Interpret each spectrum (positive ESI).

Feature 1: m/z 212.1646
> 50 %:
81.0701 [C6H9+ (C6H13NO2 lost)] 93.0699 [C7H9+ (C5H13NO2 lost)] 149.1326 [C11H17+ (CH5NO2 lost)] 159.1170 [C12H15+ (2 H2O + NH3 lost)]
15–50 %:
79.0544 [C6H7+ (C6H15NO2 lost)] 83.0857 [C6H11+ (C6H11NO2 lost)] 95.0855 [C7H11+ (C5H11NO2 lost)] 107.0856 [C8H11+ (C4H11NO2 lost)] 121.1012 [C9H13+ (C3H9NO2 lost)] 133.1013 [C10H13+ (C2H9NO2 lost)] 135.1168 [C10H15+ (C2H7NO2 lost)] 177.1274 [C12H17O+ (H2O + NH3 lost)] 195.1381 [C12H19O2+ (NH3 lost)] 212.1648 [C12H22NO2+ precursor]
-> Ion formula C12H22NO2+; adduct and structure open. Confidence 1.00. RT 6.9 min.

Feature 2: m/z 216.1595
> 50 %:
198.1488 [C11H20NO2+ (H2O lost)]
15–50 %:
135.1168 [C10H15+ (CH7NO3 lost)] 152.1434 [C10H18N+ (CH2O2 + H2O lost)]
4–15 %:
81.0701 [C6H9+ (C5H13NO3 lost)] 93.0699 [C7H9+ (C4H13NO3 lost)] 95.0855 [C7H11+ (C4H11NO3 lost)] 97.0648 [C6H9O+ (C5H13NO2 lost)] 107.0855 [C8H11+ (C3H11NO3 lost)] 153.1275 [C10H17O+ (CH5NO2 lost)] 163.1118 [C11H15O+ (2 H2O + NH3 lost)] 170.1540 [C10H20NO+ (CH2O2 lost)] 180.1383 [C11H18NO+ (2 H2O lost)] 181.1223 [C11H17O2+ (H2O + NH3 lost)]
≤ 4 %:
121.1012
-> Level 3: related to the [M+H]+ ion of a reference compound, CCCC(C)CC(CN)CC(=O)O, with +CO (+27.9949 Da). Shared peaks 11, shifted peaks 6. That gives C11H21NO3 ([M+H]+). The link is tentative. RT 5.8 min.

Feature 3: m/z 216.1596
> 50 %:
184.1333 [C10H18NO2+ (CH4O lost)]
15–50 %:
121.1012 [C9H13+ (C2H9NO3 lost)] 139.1118 [C9H15O+ (C2H7NO2 lost)]
4–15 %:
81.0700 [C6H9+ (C5H13NO3 lost)] 93.0701 [C7H9+ (C4H13NO3 lost)] 95.0855 [C7H11+ (C4H11NO3 lost)] 97.0647 [C6H9O+ (C5H13NO2 lost)] 97.1014 [C7H13+ (C4H9NO3 lost)] 107.0855 [C8H11+ (C3H11NO3 lost)] 111.1171 [C8H15+ (C3H7NO3 lost)] 138.1278 [C9H16N+ (C2H6O3 lost)] 149.0963 [C10H13O+ (CH9NO2 lost)] 156.1383 [C9H18NO+ (C2H4O2 lost)] 166.1228 [C10H16NO+ (CH6O2 lost)]
-> Ion C11H22NO3+, likely [M+H]+ of C11H21NO3; structure open. Likely class: Fatty Acyls. Confidence 1.00. RT 6.6 min.

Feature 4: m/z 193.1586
> 50 %:
107.0855 [C8H11+ (C5H10O lost)] 135.1169 [C10H15+ (C3H6O lost)] 175.1482 [C13H19+ (H2O lost)]
15–50 %:
105.0699 [C8H9+ (C5H12O lost)] 107.9599 119.0492 119.0856 [C9H11+ (C4H10O lost)] 120.0525 133.1012 [C10H13+ (C3H8O lost)] 152.0165 175.0754 193.1593 [C13H21O+ precursor]
4–15 %:
93.0699 [C7H9+ (C6H12O lost)] 95.0856 [C7H11+ (C6H10O lost)]
-> Ion formula C13H21O+; adduct and structure open. Confidence 1.00. RT 5.8 min.

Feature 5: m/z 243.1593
> 50 %:
93.0699 [C7H9+ (C6H14O4 lost)] 123.1169 [C9H15+ (C4H8O4 lost)] 133.1012 [C10H13+ (C3H10O4 lost)] 151.1119 [C10H15O+ (C3H8O3 lost)]
15–50 %:
81.0701 [C6H9+ (C7H14O4 lost)] 125.0962 [C8H13O+ (C5H10O3 lost)] 225.1485 [C13H21O3+ (H2O lost)] 243.1589 [C13H23O4+ precursor]
4–15 %:
91.0542 [C7H7+ (C6H16O4 lost)] 103.0391 [C4H7O3+ (C9H16O lost)] 105.0699 [C8H9+ (C5H14O4 lost)] 107.0855 [C8H11+ (C5H12O4 lost)] 109.1012 [C8H13+ (C5H10O4 lost)] 169.1222 [C10H17O2+ (C3H6O2 lost)]
-> Ion C13H23O4+, likely [M+H]+ of C13H22O4; structure open. Confidence 0.95. RT 6.1 min.

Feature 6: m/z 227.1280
> 50 %:
137.1326 [C10H17+ (C2H2O4 lost)]
15–50 %:
81.0701 [C6H9+ (C6H10O4 lost)] 95.0856 [C7H11+ (C5H8O4 lost)] 227.1279 [C12H19O4+ precursor]
4–15 %:
90.9768 93.0699 [C7H9+ (C5H10O4 lost)] 109.1013 [C8H13+ (C4H6O4 lost)] 121.1013 [C9H13+ (C3H6O4 lost)] 135.1166 [C10H15+ (C2H4O4 lost)] 163.1119 [C11H15O+ (CH2O2 + H2O lost)] 181.1226 [C11H17O2+ (CH2O2 lost)] 209.1170 [C12H17O3+ (H2O lost)]
≤ 4 %:
107.0855 133.1015
-> Ion C12H19O4+, likely [M+H]+ of C12H18O4; structure open. Confidence 0.91. RT 6.6 min.

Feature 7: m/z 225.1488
> 50 %:
109.1013 [C8H13+ (C5H8O3 lost)]
15–50 %:
107.0856 [C8H11+ (C5H10O3 lost)] 121.1012 [C9H13+ (C4H8O3 lost)] 147.1171 [C11H15+ (C2H6O3 lost)] 149.0964 [C10H13O+ (C3H8O2 lost)] 207.1383 [C13H19O2+ (H2O lost)]
4–15 %:
81.0701 [C6H9+ (C7H12O3 lost)] 95.0493 [C6H7O+ (C7H14O2 lost)] 119.0857 [C9H11+ (C4H10O3 lost)] 161.1326 [C12H17+ (CH2O2 + H2O lost)] 165.1274 [C11H17O+ (C2H4O2 lost)] 168.9813 189.1277 [C13H17O+ (2 H2O lost)] 225.1485 [C13H21O3+ precursor]
-> Ion C13H21O3+, likely [M+H]+ of C13H20O3; structure open. Confidence 0.88. RT 6.9 min.

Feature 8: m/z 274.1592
> 50 %:
131.0856 [C10H11+ (C10H9N lost)] 144.0809 [C10H10N+ (C10H10 lost)] 274.1592 [C20H20N+ precursor]
-> Ion C20H20N+, likely [M+H]+ of C20H19N; structure open. Confidence 0.95. RT 6.8 min.

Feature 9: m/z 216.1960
> 50 %:
163.1482 [C12H19+ (2 H2O + NH3 lost)]
15–50 %:
81.0701 [C6H9+ (C6H17NO2 lost)] 83.0857 [C6H11+ (C6H15NO2 lost)] 95.0856 [C7H11+ (C5H15NO2 lost)] 97.0649 [C6H9O+ (C6H17NO lost)] 97.1013 [C7H13+ (C5H13NO2 lost)] 107.0856 [C8H11+ (C4H15NO2 lost)] 111.0806 [C7H11O+ (C5H15NO lost)] 121.1013 [C9H13+ (C3H13NO2 lost)] 125.0962 181.1588 [C12H21O+ (H2O + NH3 lost)] 198.1853 [C12H24NO+ (H2O lost)]
4–15 %:
93.0700 [C7H9+ (C5H17NO2 lost)] 109.1013 [C8H13+ (C4H13NO2 lost)]
-> Ion formula C12H26NO2+; adduct and structure open. Confidence 1.00. RT 6.8 min.

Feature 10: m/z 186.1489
> 50 %:
81.0701 [C6H9+ (C4H11NO2 lost)]
15–50 %:
85.0649 [C5H9O+ (C5H11NO lost)] 123.1168 [C9H15+ (CH5NO2 lost)] 133.1012 [C10H13+ (2 H2O + NH3 lost)] 151.1118 [C10H15O+ (H2O + NH3 lost)] 169.1224 [C10H17O2+ (NH3 lost)]
4–15 %:
79.0544 [C6H7+ (C4H13NO2 lost)] 83.0857 [C6H11+ (C4H9NO2 lost)] 91.0543 [C7H7+ (C3H13NO2 lost)] 105.0699 [C8H9+ (C2H11NO2 lost)] 107.0855 [C8H11+ (C2H9NO2 lost)] 109.1012 [C8H13+ (C2H7NO2 lost)] 186.1489 [C10H20NO2+ precursor]
≤ 4 %:
95.0855
-> Ion formula C10H20NO2+; adduct and structure open. Confidence 1.00. RT 6.8 min.

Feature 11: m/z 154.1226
> 50 %:
95.0855 [C7H11+ (C2H5NO lost)] 154.1227 [C9H16NO+ precursor]
15–50 %:
91.0543 [C7H7+ (C2H9NO lost)] 93.0699 [C7H9+ (C2H7NO lost)] 109.1012 [C8H13+ (CH3NO lost)] 119.0855 [C9H11+ (H2O + NH3 lost)] 137.0961 [C9H13O+ (NH3 lost)]
4–15 %:
81.0700 [C6H9+ (C3H7NO lost)] 95.0494 [C6H7O+ (C3H9N lost)] 98.0602 [C5H8NO+ (C4H8 lost)] 112.1121 [C7H14N+ (C2H2O lost)] 136.1120 [C9H14N+ (H2O lost)]
≤ 4 %:
100.0758 112.0756 [C6H10NO+ (C3H6 lost)]
-> Ion formula C9H16NO+; adduct and structure open. Confidence 1.00. RT 5.9 min.

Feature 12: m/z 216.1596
> 50 %:
86.0965 [C5H12N+ (C6H10O3 lost)] 128.1070 [C7H14NO+ (*CN(CCCC)C(C)=O)] 170.1176 [C9H16NO2+ (C2H6O lost)]
4–15 %:
174.1489 [C9H20NO2+ (C2H2O lost)]
≤ 4 %:
216.1588 [C11H22NO3+ precursor]
-> Ethyl 3-(N-butylacetamido)propionate, CCCCN(CCC(=O)OCC)C(C)=O; C11H21NO3, [M+H]+. No standard was run. Likely class: Carboxylic acids and derivatives. Confidence 0.96. RT 7.0 min.
Candidates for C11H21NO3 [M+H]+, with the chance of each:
- Ethyl 3-(N-butylacetamido)propionate, CCCCN(CCC(=O)OCC)C(C)=O: 0.96
- not listed: 0.04

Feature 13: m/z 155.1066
> 50 %:
109.1012 [C8H13+ (CH2O2 lost)]
15–50 %:
81.0701 [C6H9+ (C3H6O2 lost)] 83.0857 [C6H11+ (C3H4O2 lost)] 113.9637
4–15 %:
79.0544 [C6H7+ (C3H8O2 lost)] 85.0649 [C5H9O+ (C4H6O lost)] 91.0543 [C7H7+ (C2H8O2 lost)] 93.0699 [C7H9+ (C2H6O2 lost)] 95.0856 [C7H11+ (C2H4O2 lost)] 107.0855 [C8H11+ (CH4O2 lost)] 111.0805 [C7H11O+ (C2H4O lost)] 119.0856 [C9H11+ (2 H2O lost)] 131.9743 155.1069 [C9H15O2+ precursor]
-> Ion formula C9H15O2+; adduct and structure open. Confidence 1.00. RT 5.9 min.

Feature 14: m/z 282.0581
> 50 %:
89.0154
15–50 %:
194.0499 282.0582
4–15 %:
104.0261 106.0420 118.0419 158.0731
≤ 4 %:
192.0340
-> Not annotated. RT 6.6 min.

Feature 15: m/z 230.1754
> 50 %:
212.1646 [C12H22NO2+ (H2O lost)]
15–50 %:
149.1326 [C11H17+ (CH7NO3 lost)] 166.1591 [C11H20N+ (CH2O2 + H2O lost)]
4–15 %:
81.0701 [C6H9+ (C6H15NO3 lost)] 83.0857 [C6H11+ (C6H13NO3 lost)] 93.0700 [C7H9+ (C5H15NO3 lost)] 107.0856 [C8H11+ (C4H13NO3 lost)] 121.1012 [C9H13+ (C3H11NO3 lost)] 167.1432 [C11H19O+ (CH5NO2 lost)] 184.1697 [C11H22NO+ (CH2O2 lost)] 194.1540 [C12H20NO+ (2 H2O lost)]
≤ 4 %:
95.0856 111.0805 159.1170
-> Ion C12H24NO3+, likely [M+H]+ of C12H23NO3; structure open. Likely class: Fatty Acyls. Confidence 0.98. RT 6.6 min.
Candidates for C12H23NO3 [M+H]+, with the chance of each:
- 12-amino-12-oxododecanoic acid, NC(=O)CCCCCCCCCCC(=O)O (in silico): 0.21
- not listed: 0.79

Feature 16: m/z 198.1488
> 50 %:
135.1168 [C10H15+ (CH5NO2 lost)] 152.1435 [C10H18N+ (CH2O2 lost)] 198.1489 [C11H20NO2+ precursor]
15–50 %:
81.0701 [C6H9+ (C5H11NO2 lost)] 93.0699 [C7H9+ (C4H11NO2 lost)] 95.0855 [C7H11+ (C4H9NO2 lost)] 97.0648 [C6H9O+ (C5H11NO lost)] 107.0855 [C8H11+ (C3H9NO2 lost)] 153.1275 [C10H17O+ (CH3NO lost)] 170.1540 [C10H20NO+ (CO lost)] 180.1384 [C11H18NO+ (H2O lost)]
4–15 %:
79.0545 [C6H7+ (C5H13NO2 lost)] 100.0757 [C5H10NO+ (C6H10O lost)] 111.1169 [C8H15+ (C3H5NO2 lost)]
-> Ion formula C11H20NO2+; adduct and structure open. Confidence 1.00. RT 5.8 min.

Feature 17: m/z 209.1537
> 50 %:
119.0856 [C9H11+ (C4H10O2 lost)] 131.0856 [C10H11+ (C3H10O2 lost)] 133.1013 [C10H13+ (C3H8O2 lost)] 151.1119 [C10H15O+ (C3H6O lost)] 173.1326 [C13H17+ (2 H2O lost)]
15–50 %:
84.9599 93.0700 [C7H9+ (C6H12O2 lost)] 95.0857 [C7H11+ (C6H10O2 lost)] 105.0700 [C8H9+ (C5H12O2 lost)] 107.0856 [C8H11+ (C5H10O2 lost)] 109.1013 [C8H13+ (C5H8O2 lost)] 121.1013 [C9H13+ (C4H8O2 lost)] 123.0805 [C8H11O+ (C5H10O lost)] 149.1327 [C11H17+ (C2H4O2 lost)]
-> Ion formula C13H21O2+; adduct and structure open. Confidence 1.00. RT 6.5 min.

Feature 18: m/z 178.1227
> 50 %:
119.0492 [C8H7O+ (C3H9N lost)] 178.1228 [C11H16NO+ precursor]
4–15 %:
81.0701 [C6H9+ (C5H7NO lost)] 86.0602 [C4H8NO+ (C7H8 lost)] 93.0700 [C7H9+ (C4H7NO lost)] 105.0336 [C7H5O+ (C4H11N lost)] 136.0758 [C8H10NO+ (C3H6 lost)]
≤ 4 %:
91.0542 [C7H7+ (C4H9NO lost)] 109.0650 131.9744
-> Ion C11H16NO+, likely [M+H]+ of C11H15NO; structure open. Likely class: Benzene and substituted derivatives. Confidence 0.99. RT 7.0 min.

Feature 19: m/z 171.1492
> 50 %:
154.1227 [C9H16NO+ (NH3 lost)]
15–50 %:
109.1012 [C8H13+ (CH6N2O lost)] 171.1492 [C9H19N2O+ precursor]
4–15 %:
119.0855 137.0962
≤ 4 %:
88.9526 89.0710 91.0543 93.0699 95.0855 111.1169 136.1122
-> Ion C9H19N2O+, likely [M+H]+ of C9H18N2O; structure open. Confidence 0.73. RT 5.8 min.
Candidates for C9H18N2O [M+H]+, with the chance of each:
- 2-[1-(aminomethyl)cyclohexyl]acetamide, NCC1(CC(N)=O)CCCCC1: 0.18
- 7-(3-aminopropyl)azepan-2-one, NCCCC1CCCCC(=O)N1: 0.03
- not listed: 0.79

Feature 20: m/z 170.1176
> 50 %:
83.0857 [C6H11+ (C3H5NO2 lost)] 97.1013 [C7H13+ (C2H3NO2 lost)] 107.0856 [C8H11+ (CH5NO2 lost)] 125.0962 [C8H13O+ (CH3NO lost)] 170.1176 [C9H16NO2+ precursor]
15–50 %:
79.0545 [C6H7+ (C3H9NO2 lost)] 93.0700 [C7H9+ (C2H7NO2 lost)] 124.1122 [C8H14N+ (CH2O2 lost)] 135.0805 [C9H11O+ (H2O + NH3 lost)] 142.1228 [C8H16NO+ (CO lost)] 152.1069 [C9H14NO+ (H2O lost)] 153.0912 [C9H13O2+ (NH3 lost)]
4–15 %:
81.0702 [C6H9+ (C3H7NO2 lost)] 86.0602 [C4H8NO+ (C5H8O lost)]
-> Ion formula C9H16NO2+; adduct and structure open. May be an in-source fragment. Confidence 1.00. RT 5.6 min.

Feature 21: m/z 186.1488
> 50 %:
95.0855 [C7H11+ (C3H9NO2 lost)] 109.1012 [C8H13+ (C2H7NO2 lost)] 119.0855 [C9H11+ (CH9NO2 lost)] 137.0961 [C9H13O+ (CH7NO lost)] 186.1489 [C10H20NO2+ precursor]
15–50 %:
91.0542 [C7H7+ (C3H13NO2 lost)] 93.0699 [C7H9+ (C3H11NO2 lost)] 154.1227 [C9H16NO+ (CH4O lost)]
4–15 %:
81.0701 [C6H9+ (C4H11NO2 lost)] 100.0757 112.1120 [C7H14N+ (C3H6O2 lost)] 134.0964 136.1122 [C9H14N+ (CH6O2 lost)]
≤ 4 %:
79.0544 [C6H7+ (C4H13NO2 lost)]
-> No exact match. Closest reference: gabapentin, NCC1(CC(=O)O)CCCCC1 ([M+H]+ 172.1332), shifted by +14.0157 (+CH2). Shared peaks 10, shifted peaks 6. Formula C10H19NO2, [M+H]+. Treat the relationship as a lead only. RT 5.8 min.

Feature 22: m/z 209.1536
> 50 %:
93.0699 [C7H9+ (C6H12O2 lost)] 99.0441 [C5H7O2+ (C8H14 lost)] 99.0805 [C6H11O+ (C7H10O lost)] 109.1013 [C8H13+ (C5H8O2 lost)] 133.1012 [C10H13+ (C3H8O2 lost)] 153.0911 [C9H13O2+ (C4H8 lost)]
15–50 %:
84.9598 111.0805 [C7H11O+ (C6H10O lost)] 121.1012 [C9H13+ (C4H8O2 lost)] 127.0753 [C7H11O2+ (C6H10 lost)] 151.1119 [C10H15O+ (C3H6O lost)] 164.1071 173.1328 [C13H17+ (2 H2O lost)] 191.1050
-> Ion formula C13H21O2+; adduct and structure open. Confidence 1.00. RT 6.0 min.

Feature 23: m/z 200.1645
> 50 %:
81.0700 [C6H9+ (C5H13NO2 lost)] 85.0649 [C5H9O+ (C6H13NO lost)] 95.0855 [C7H11+ (C4H11NO2 lost)] 147.1169 [C11H15+ (2 H2O + NH3 lost)]
15–50 %:
105.0699 [C8H9+ (C3H13NO2 lost)] 119.0856 [C9H11+ (C2H11NO2 lost)] 123.1168 [C9H15+ (C2H7NO2 lost)] 128.9508 165.1275 [C11H17O+ (H2O + NH3 lost)] 183.1380 [C11H19O2+ (NH3 lost)]
4–15 %:
121.1012 [C9H13+ (C2H9NO2 lost)] 135.9454 146.9614 158.9613
-> Ion formula C11H22NO2+; adduct and structure open. Confidence 0.96. RT 6.5 min.

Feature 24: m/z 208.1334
> 50 %:
135.0441 [C8H7O2+ (C4H11N lost)] 208.1333 [C12H18NO2+ precursor]
15–50 %:
84.9599
4–15 %:
100.0758 [C5H10NO+ (C7H8O lost)] 102.9703 125.9863 143.9970
≤ 4 %:
120.9808
-> Ion formula C12H18NO2+; adduct and structure open. Likely class: Benzene and substituted derivatives. Confidence 1.00. RT 6.7 min.

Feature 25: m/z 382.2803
> 50 %:
115.0755 [C6H11O2+]
15–50 %:
97.0648 [C6H9O+]
4–15 %:
117.0913 [C6H13O2+] 173.1176 [C9H17O3+]
≤ 4 %:
87.0806 175.1327 231.1602
-> Ion C18H40NO7+, likely [M+NH4]+ of C18H36O7; structure open. Likely class: Organooxygen compounds. Confidence 0.98. RT 6.6 min.
Candidates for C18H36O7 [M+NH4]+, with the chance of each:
- CC(O)COC(C)COC(C)COC(C)COC(C)COCC1CO1 (in silico): 0.07
- CC(O)COC(C)COCC(C)OCC(C)OCC1COC(C)(C)O1: 0.04
- CC(=O)COCC(C)OCC(C)OCC(C)OCC(C)OCC(C)O (in silico): 0.03
- not listed: 0.86

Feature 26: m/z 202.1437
> 50 %:
170.1177 [C9H16NO2+ (CH4O lost)]
15–50 %:
97.1013 [C7H13+ (C3H7NO3 lost)] 107.0856 [C8H11+ (C2H9NO3 lost)] 125.0962 [C8H13O+ (C2H7NO2 lost)] 135.0805 [C9H11O+ (CH9NO2 lost)] 149.0963 [C10H13O+ (2 H2O + NH3 lost)] 153.0912 [C9H13O2+ (CH7NO lost)] 167.1068 [C10H15O2+ (H2O + NH3 lost)]
4–15 %:
79.0545 [C6H7+ (C4H13NO3 lost)] 83.0857 [C6H11+ (C4H9NO3 lost)] 121.1013 [C9H13+ (CH7NO3 lost)] 124.1122 [C8H14N+ (C2H6O3 lost)] 142.1228 [C8H16NO+ (C2H4O2 lost)] 152.1071 [C9H14NO+ (CH6O2 lost)]
-> Ion formula C10H20NO3+; adduct and structure open. Likely class: Fatty Acyls. Confidence 1.00. RT 5.7 min.

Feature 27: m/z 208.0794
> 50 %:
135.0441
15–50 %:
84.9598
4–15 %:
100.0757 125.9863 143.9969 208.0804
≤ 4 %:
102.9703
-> Unknown. RT 6.8 min.

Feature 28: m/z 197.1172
> 50 %:
123.0804 [C8H11O+ (C3H6O2 lost)] 147.0805 [C10H11O+ (CH6O2 lost)] 165.0911 [C10H13O2+ (CH4O lost)]
15–50 %:
95.0856 [C7H11+ (C4H6O3 lost)] 105.0700 [C8H9+ (C3H8O3 lost)] 119.0856 [C9H11+ (C2H6O3 lost)]
4–15 %:
91.0543 [C7H7+ (C4H10O3 lost)] 99.0441 [C5H7O2+ (C6H10O lost)] 121.0648 [C8H9O+ (C3H8O2 lost)] 133.1013 [C10H13+ (CH2O2 + H2O lost)] 137.0962 [C9H13O+ (C2H4O2 lost)] 151.1118 [C10H15O+ (CH2O2 lost)] 179.1065 [C11H15O2+ (H2O lost)] 197.1164 [C11H17O3+ precursor]
-> Ion formula C11H17O3+; adduct and structure open. Confidence 1.00. RT 6.0 min.

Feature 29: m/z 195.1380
> 50 %:
121.1012 [C9H13+ (C3H6O2 lost)] 137.0962 [C9H13O+ (C3H6O lost)]
15–50 %:
89.0598 93.0700 [C7H9+ (C5H10O2 lost)] 107.0857 [C8H11+ (C4H8O2 lost)] 119.0856 [C9H11+ (C3H8O2 lost)] 135.1169 [C10H15+ (C2H4O2 lost)] 138.0662 149.1326 [C11H17+ (CH2O2 lost)] 159.1171 [C12H15+ (2 H2O lost)] 177.1276 [C12H17O+ (H2O lost)] 195.1382 [C12H19O2+ precursor]
4–15 %:
109.1012 [C8H13+ (C4H6O2 lost)] 111.0807 [C7H11O+ (C5H8O lost)]
-> Ion formula C12H19O2+; adduct and structure open. Confidence 1.00. RT 6.9 min.

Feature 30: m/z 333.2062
> 50 %:
269.1902 [C19H25O+ (CH2O2 + H2O lost)] 315.1957 [C20H27O3+ (H2O lost)] 333.2061 [C20H29O4+ precursor]
15–50 %:
215.1434 [C15H19O+ (C5H10O3 lost)] 231.1380 [C15H19O2+ (C5H10O2 lost)] 251.1797 [C19H23+ (CH6O4 lost)] 277.1435 [C16H21O4+ (C4H8 lost)] 287.2008 [C19H27O2+ (CH2O2 lost)]
4–15 %:
199.1480 [C15H19+ (C5H10O4 lost)] 213.1276 [C15H17O+ (C5H12O3 lost)] 227.1434 [C16H19O+ (C4H10O3 lost)] 241.0386 259.1332 [C16H19O3+ (C4H10O lost)] 297.1855 [C20H25O2+ (2 H2O lost)]
-> Ion formula C20H29O4+; adduct and structure open. Confidence 1.00. RT 6.8 min.

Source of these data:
Source given for the study: environmental samples
Mass spectrometer: Q Exactive
Study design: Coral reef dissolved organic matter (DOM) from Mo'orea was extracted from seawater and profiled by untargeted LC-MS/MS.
Setting: coral reef, Mo'orea
Method: Q Exactive LC-MS/MS, PPL extract
Material: seawater DOM (PPL extract)
Data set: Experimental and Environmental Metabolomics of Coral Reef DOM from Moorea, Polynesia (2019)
